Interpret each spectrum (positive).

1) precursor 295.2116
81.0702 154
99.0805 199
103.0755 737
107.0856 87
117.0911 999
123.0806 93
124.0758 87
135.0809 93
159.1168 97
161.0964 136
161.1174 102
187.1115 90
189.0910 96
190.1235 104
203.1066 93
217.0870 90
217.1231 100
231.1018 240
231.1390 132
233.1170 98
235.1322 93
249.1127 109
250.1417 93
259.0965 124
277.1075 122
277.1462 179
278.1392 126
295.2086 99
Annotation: Ion C14H31O6+, likely [M+H]+ of C14H30O6; structure open. (p = 0.90). RT = 5.0 min.
Annotated peaks: 295.2086 C14H31O6+ precursor; 161.1174 C8H17O3+; 161.0964 C11H13O+; 159.1168 C12H15+; 135.0809 C9H11O+; 123.0806 C8H11O+; 117.0911 C6H13O2+; 107.0856 C8H11+; 103.0755 C5H11O2+; 99.0805 C6H11O+; 81.0702 C6H9+

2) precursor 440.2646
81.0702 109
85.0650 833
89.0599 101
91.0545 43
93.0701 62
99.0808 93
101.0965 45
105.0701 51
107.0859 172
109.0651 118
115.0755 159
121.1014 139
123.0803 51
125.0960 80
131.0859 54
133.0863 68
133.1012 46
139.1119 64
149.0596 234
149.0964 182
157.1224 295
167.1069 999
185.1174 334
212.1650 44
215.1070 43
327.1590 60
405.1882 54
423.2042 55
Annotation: Ion C23H38NO7+, likely [M+NH4]+ of C23H34O7; structure open. (p = 0.91). RT = 7.9 min.
Annotated peaks: 327.1590 C20H23O4+; 215.1070 C14H15O2+; 212.1650 C12H22NO2+; 185.1174 C10H17O3+; 167.1069 C10H15O2+; 157.1224 C9H17O2+; 149.0964 C10H13O+; 149.0596 C9H9O2+; 139.1119 C9H15O+; 133.1012 C10H13+; 133.0863 C6H13O3+; 131.0859 C10H11+; 125.0960 C8H13O+; 123.0803 C8H11O+; 121.1014 C9H13+; 115.0755 C6H11O2+; 109.0651 C7H9O+; 107.0859 C8H11+; 105.0701 C8H9+; 101.0965 C6H13O+; 99.0808 C6H11O+; 93.0701 C7H9+; 91.0545 C7H7+; 89.0599 C4H9O2+; 85.0650 C5H9O+; 81.0702 C6H9+

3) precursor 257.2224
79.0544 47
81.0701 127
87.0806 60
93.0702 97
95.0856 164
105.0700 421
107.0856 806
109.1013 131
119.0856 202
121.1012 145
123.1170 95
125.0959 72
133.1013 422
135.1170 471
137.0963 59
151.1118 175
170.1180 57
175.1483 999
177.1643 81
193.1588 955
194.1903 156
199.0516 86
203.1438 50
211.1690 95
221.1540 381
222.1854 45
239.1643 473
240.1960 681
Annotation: Composition C14H29N2O2+; not identified further. (p = 0.92). RT = 7.0 min.
Annotated peaks: 240.1960 C14H26NO2+ loss of NH3; 222.1854 C14H24NO+ loss of H2O + NH3; 211.1690 C13H23O2+ loss of CH6N2; 194.1903 C13H24N+ loss of CH5NO2; 193.1588 C13H21O+ loss of CH8N2O; 177.1643 C13H21+ loss of CH8N2O2; 175.1483 C13H19+ loss of CH10N2O2; 170.1180 C9H16NO2+ loss of C5H13N; 137.0963 C9H13O+; 135.1170 C10H15+; 133.1013 C10H13+; 125.0959 C8H13O+; 123.1170 C9H15+; 121.1012 C9H13+; 119.0856 C9H11+; 109.1013 C8H13+; 107.0856 C8H11+; 105.0700 C8H9+; 95.0856 C7H11+; 93.0702 C7H9+; 87.0806 C5H11O+; 81.0701 C6H9+; 79.0544 C6H7+

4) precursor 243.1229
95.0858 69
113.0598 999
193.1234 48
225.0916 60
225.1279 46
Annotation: Composition C12H19O5+; not identified further. This ion alone may not settle the call. (p = 0.94). RT = 8.5 min.
Annotated peaks: 113.0598 C6H9O2+; 95.0858 C7H11+

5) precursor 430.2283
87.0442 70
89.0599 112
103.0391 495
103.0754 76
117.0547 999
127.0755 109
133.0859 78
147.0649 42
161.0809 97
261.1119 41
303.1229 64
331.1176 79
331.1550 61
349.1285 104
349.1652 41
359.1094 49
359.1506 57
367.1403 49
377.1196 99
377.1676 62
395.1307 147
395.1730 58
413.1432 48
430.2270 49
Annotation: Ion C17H36NO11+, likely [M+NH4]+ of C17H32O11; structure open. Class: Carboxylic acids and derivatives. (p = 0.99). RT = 4.5 min.
Annotated peaks: 430.2270 C17H36NO11+ precursor; 161.0809 C7H13O4+; 147.0649 C6H11O4+; 133.0859 C6H13O3+; 127.0755 C7H11O2+; 117.0547 C5H9O3+; 103.0754 C5H11O2+; 103.0391 C4H7O3+; 89.0599 C4H9O2+; 87.0442 C4H7O2+
Possible structures for C17H32O11 [M+NH4]+ (probability): 0.44 COC(=O)COCCOCCOCCOCCOCCOCCOCC(=O)O; 0.56 none of these

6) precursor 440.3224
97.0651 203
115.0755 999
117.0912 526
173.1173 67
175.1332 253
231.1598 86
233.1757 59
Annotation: Ion C21H46NO8+, likely [M+NH4]+ of C21H42O8; structure open. Class: Organooxygen compounds. (p = 0.97). RT = 7.4 min.
Annotated peaks: 233.1757 C12H25O4+; 231.1598 C12H23O4+; 175.1332 C9H19O3+; 173.1173 C9H17O3+; 117.0912 C6H13O2+; 115.0755 C6H11O2+; 97.0651 C6H9O+
Possible structures for C21H42O8 [M+NH4]+ (probability): 0.13 CC(O)COC(C)COC(C)COC(C)COC(C)COC(C)COCC1CO1 (in silico); 0.87 none of these

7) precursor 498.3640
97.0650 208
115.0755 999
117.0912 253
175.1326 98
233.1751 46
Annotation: Ion C24H52NO9+, likely [M+NH4]+ of C24H48O9; structure open. (p = 0.92). RT = 8.2 min.
Annotated peaks: 233.1751 C12H25O4+; 175.1326 C9H19O3+; 117.0912 C6H13O2+; 115.0755 C6H11O2+; 97.0650 C6H9O+

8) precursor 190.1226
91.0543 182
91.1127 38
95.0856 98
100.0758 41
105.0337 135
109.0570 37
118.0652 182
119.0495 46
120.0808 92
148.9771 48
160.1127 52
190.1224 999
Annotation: Tentative composition C12H16NO+. (p = 0.86). RT = 6.3 min.
Annotated peaks: 190.1224 C12H16NO+ precursor; 160.1127 C11H14N+ loss of CH2O; 120.0808 C8H10N+ loss of C4H6O; 119.0495 C8H7O+ loss of C4H9N; 118.0652 C8H8N+ loss of C4H8O; 105.0337 C7H5O+ loss of C5H11N; 100.0758 C5H10NO+ loss of C7H6; 95.0856 C7H11+ loss of C5H5NO; 91.0543 C7H7+ loss of C5H9NO

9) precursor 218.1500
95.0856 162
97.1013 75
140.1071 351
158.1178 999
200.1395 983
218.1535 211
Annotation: Composition C9H20N3O3+; not identified further. (p = 0.98). RT = 2.7 min.
Annotated peaks: 200.1395 C9H18N3O2+ loss of H2O; 158.1178 C8H16NO2+ loss of CH4N2O; 140.1071 C8H14NO+ loss of CH6N2O2; 97.1013 C7H13+; 95.0856 C7H11+

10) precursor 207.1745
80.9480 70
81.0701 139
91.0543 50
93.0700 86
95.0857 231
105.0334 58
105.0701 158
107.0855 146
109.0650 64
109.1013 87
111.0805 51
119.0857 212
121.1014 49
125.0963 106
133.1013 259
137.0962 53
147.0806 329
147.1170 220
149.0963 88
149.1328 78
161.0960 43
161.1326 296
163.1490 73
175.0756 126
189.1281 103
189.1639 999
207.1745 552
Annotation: Composition C14H23O+; not identified further. (p = 1.00). RT = 8.3 min.
Annotated peaks: 207.1745 C14H23O+ precursor; 189.1639 C14H21+ loss of H2O; 163.1490 C12H19+ loss of C2H4O; 161.1326 C12H17+ loss of C2H6O; 149.1328 C11H17+ loss of C3H6O; 149.0963 C10H13O+ loss of C4H10; 147.1170 C11H15+ loss of C3H8O; 137.0962 C9H13O+ loss of C5H10; 133.1013 C10H13+ loss of C4H10O; 125.0963 C8H13O+ loss of C6H10; 121.1014 C9H13+ loss of C5H10O; 119.0857 C9H11+ loss of C5H12O; 111.0805 C7H11O+ loss of C7H12; 109.1013 C8H13+ loss of C6H10O; 109.0650 C7H9O+ loss of C7H14; 107.0855 C8H11+; 105.0701 C8H9+; 95.0857 C7H11+; 93.0700 C7H9+; 91.0543 C7H7+; 81.0701 C6H9+

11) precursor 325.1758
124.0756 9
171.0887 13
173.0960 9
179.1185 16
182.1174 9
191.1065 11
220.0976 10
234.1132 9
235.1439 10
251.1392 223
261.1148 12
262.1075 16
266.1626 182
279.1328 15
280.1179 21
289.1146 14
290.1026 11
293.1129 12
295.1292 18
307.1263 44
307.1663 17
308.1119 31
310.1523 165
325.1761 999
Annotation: Tentative composition C16H25N2O5+. (p = 0.69). RT = 3.5 min.
Annotated peaks: 325.1761 C16H25N2O5+ precursor; 310.1523 C15H22N2O5+•; 307.1663 C16H23N2O4+ loss of H2O; 295.1292 C14H19N2O5+ loss of C2H6; 280.1179 C14H18NO5+ loss of C2H7N; 266.1626 C14H22N2O3+•; 262.1075 C14H16NO4+ loss of C2H9NO; 251.1392 C13H19N2O3+ loss of C3H6O2; 235.1439 C13H19N2O2+ loss of C3H6O3; 234.1132 C13H16NO3+ loss of C3H9NO2; 220.0976 C12H14NO3+; 191.1065 C12H15O2+; 182.1174 C10H16NO2+; 179.1185 C10H15N2O+; 173.0960 C12H13O+; 124.0756 C7H10NO+

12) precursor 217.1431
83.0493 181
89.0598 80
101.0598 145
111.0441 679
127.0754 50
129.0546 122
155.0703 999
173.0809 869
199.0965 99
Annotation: Ion C11H21O4+, likely [M+H]+ of C11H20O4; structure open. (p = 0.95). RT = 4.9 min.
Annotated peaks: 173.0809 C8H13O4+ loss of C3H8; 155.0703 C8H11O3+ loss of C3H10O; 129.0546 C6H9O3+ loss of C5H12O; 127.0754 C7H11O2+ loss of C4H10O2; 111.0441 C6H7O2+; 101.0598 C5H9O2+; 89.0598 C4H9O2+; 83.0493 C5H7O+

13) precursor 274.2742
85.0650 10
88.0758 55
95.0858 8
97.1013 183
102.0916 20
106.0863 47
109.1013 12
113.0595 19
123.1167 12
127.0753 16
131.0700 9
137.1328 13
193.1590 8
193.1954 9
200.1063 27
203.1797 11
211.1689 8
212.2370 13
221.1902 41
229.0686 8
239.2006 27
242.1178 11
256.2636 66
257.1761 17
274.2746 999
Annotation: Composition C16H36NO2+; not identified further. (p = 1.00). RT = 8.7 min.
Annotated peaks: 274.2746 C16H36NO2+ precursor; 256.2636 C16H34NO+ loss of H2O; 212.2370 C14H30N+ loss of C2H6O2; 193.1954 C14H25+ loss of C2H11NO2; 137.1328 C10H17+; 123.1167 C9H15+; 109.1013 C8H13+; 97.1013 C7H13+; 95.0858 C7H11+; 85.0650 C5H9O+

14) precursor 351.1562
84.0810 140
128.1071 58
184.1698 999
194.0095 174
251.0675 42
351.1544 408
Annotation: Ion C18H27N2OS2+, likely [M+H]+ of C18H26N2OS2; structure open. Class: Benzothiazoles. (p = 0.92). RT = 6.3 min.
Annotated peaks: 351.1544 C18H27N2OS2+ precursor; 251.0675 C12H15N2S2+; 194.0095 C9H8NS2+; 184.1698 C11H22NO+; 128.1071 C7H14NO+; 84.0810 C5H10N+
Possible structures for C18H26N2OS2 [M+H]+ (probability): 0.21 CC1(C)CC(O)CC(C)(C)N1CCSc1nc2ccccc2s1 (in silico); 0.79 none of these

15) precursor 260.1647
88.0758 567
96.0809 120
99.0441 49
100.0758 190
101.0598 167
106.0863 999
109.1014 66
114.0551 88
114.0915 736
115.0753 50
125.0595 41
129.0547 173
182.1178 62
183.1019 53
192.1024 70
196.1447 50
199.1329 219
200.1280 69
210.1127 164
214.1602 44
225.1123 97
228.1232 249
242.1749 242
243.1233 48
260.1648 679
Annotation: Composition C16H22NO2+; not identified further. (p = 0.99). RT = 4.3 min.
Annotated peaks: 260.1648 C16H22NO2+ precursor; 214.1602 C15H20N+ loss of CH2O2; 192.1024 C11H14NO2+ loss of C5H8; 182.1178 C10H16NO2+ loss of C6H6; 125.0595 C7H9O2+; 115.0753 C6H11O2+; 114.0915 C6H12NO+; 114.0551 C5H8NO2+; 109.1014 C8H13+; 106.0863 C4H12NO2+; 101.0598 C5H9O2+; 100.0758 C5H10NO+; 99.0441 C5H7O2+; 96.0809 C6H10N+; 88.0758 C4H10NO+

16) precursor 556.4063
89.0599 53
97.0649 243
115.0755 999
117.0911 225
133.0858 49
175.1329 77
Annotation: Ion C27H58NO10+, likely [M+NH4]+ of C27H54O10; structure open. (p = 0.95). RT = 9.0 min.
Annotated peaks: 175.1329 C9H19O3+; 133.0858 C6H13O3+; 117.0911 C6H13O2+; 115.0755 C6H11O2+; 97.0649 C6H9O+; 89.0599 C4H9O2+

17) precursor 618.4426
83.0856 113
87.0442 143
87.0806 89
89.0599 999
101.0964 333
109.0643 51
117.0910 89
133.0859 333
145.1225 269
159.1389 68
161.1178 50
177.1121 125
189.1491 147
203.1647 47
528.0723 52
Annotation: Ion C29H64NO12+, likely [M+NH4]+ of C29H60O12; structure open. Class: Organooxygen compounds. (p = 0.96). RT = 8.3 min.
Annotated peaks: 203.1647 C11H23O3+; 189.1491 C10H21O3+; 177.1121 C8H17O4+; 161.1178 C8H17O3+; 159.1389 C9H19O2+; 145.1225 C8H17O2+; 133.0859 C6H13O3+; 117.0910 C6H13O2+; 109.0643 C7H9O+; 101.0964 C6H13O+; 89.0599 C4H9O2+; 87.0806 C5H11O+; 87.0442 C4H7O2+; 83.0856 C6H11+
Possible structures for C29H60O12 [M+NH4]+ (probability): 0.31 CCCCOCCOCCOCCOCCOCCOCCOCCOCCOCCOCCOCCOC(C)C; 0.04 CCCCOCCOCCOCCOCCOCCOCCOCCOCCOCCOCCOCCOCCC (in silico); 0.65 none of these

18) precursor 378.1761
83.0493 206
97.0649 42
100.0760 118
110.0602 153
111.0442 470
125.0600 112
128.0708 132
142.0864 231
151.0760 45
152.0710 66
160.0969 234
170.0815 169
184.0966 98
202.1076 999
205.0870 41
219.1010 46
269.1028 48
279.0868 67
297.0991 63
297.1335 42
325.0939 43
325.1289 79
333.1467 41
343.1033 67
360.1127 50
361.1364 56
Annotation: Tentative composition C16H28NO9+. (p = 0.75). RT = 3.7 min.
Annotated peaks: 325.1289 C16H21O7+ loss of 2 H2O + NH3; 297.1335 C15H21O6+ loss of CH7NO3; 279.0868 C14H15O6+ loss of C2H13NO3; 269.1028 C13H17O6+; 219.1010 C13H15O3+; 205.0870 C12H13O3+; 202.1076 C9H16NO4+; 184.0966 C9H14NO3+; 170.0815 C8H12NO3+; 160.0969 C7H14NO3+; 152.0710 C8H10NO2+; 151.0760 C9H11O2+; 142.0864 C7H12NO2+; 128.0708 C6H10NO2+; 125.0600 C7H9O2+; 111.0442 C6H7O2+; 110.0602 C6H8NO+; 100.0760 C5H10NO+; 97.0649 C6H9O+; 83.0493 C5H7O+

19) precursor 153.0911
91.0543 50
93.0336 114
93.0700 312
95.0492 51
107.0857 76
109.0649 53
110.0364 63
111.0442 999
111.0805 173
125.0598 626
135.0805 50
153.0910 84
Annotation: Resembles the [M+H]+ spectrum of 2-Methyl-5-(prop-1-en-2-yl)cyclohex-3-enone (C=C(C)C1C=CC(C)C(=O)C1, m/z 151.1117); the precursor differs by +O -CH2. Ion C9H13O2+, neutral C9H12O2. The scaffold is a hypothesis. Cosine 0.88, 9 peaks. RT = 4.4 min.
Annotated peaks: 153.0910 C9H13O2+ precursor; 135.0805 C9H11O+ loss of H2O; 125.0598 C7H9O2+ loss of C2H4; 111.0805 C7H11O+ loss of C2H2O; 111.0442 C6H7O2+ loss of C3H6; 109.0649 C7H9O+ loss of C2H4O; 107.0857 C8H11+ loss of CH2O2; 95.0492 C6H7O+ loss of C3H6O; 93.0700 C7H9+ loss of C2H4O2; 93.0336 C6H5O+ loss of C3H8O; 91.0543 C7H7+ loss of C2H6O2

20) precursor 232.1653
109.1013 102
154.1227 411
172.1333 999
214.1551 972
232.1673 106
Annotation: Ion C10H22N3O3+, likely [M+H]+ of C10H21N3O3; structure open. (p = 0.94). RT = 3.6 min.
Annotated peaks: 232.1673 C10H22N3O3+ precursor; 214.1551 C10H20N3O2+ loss of H2O; 172.1333 C9H18NO2+ loss of CH4N2O; 154.1227 C9H16NO+ loss of CH6N2O2; 109.1013 C8H13+

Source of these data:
Source given for the study: environmental samples
Instrument: Q Exactive
Study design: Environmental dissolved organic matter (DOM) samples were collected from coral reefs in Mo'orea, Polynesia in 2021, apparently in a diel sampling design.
Material: reef water dissolved organic matter
Setting: coral reef
Title: Moorea2021 Diel PearlJam Recharge
MassIVE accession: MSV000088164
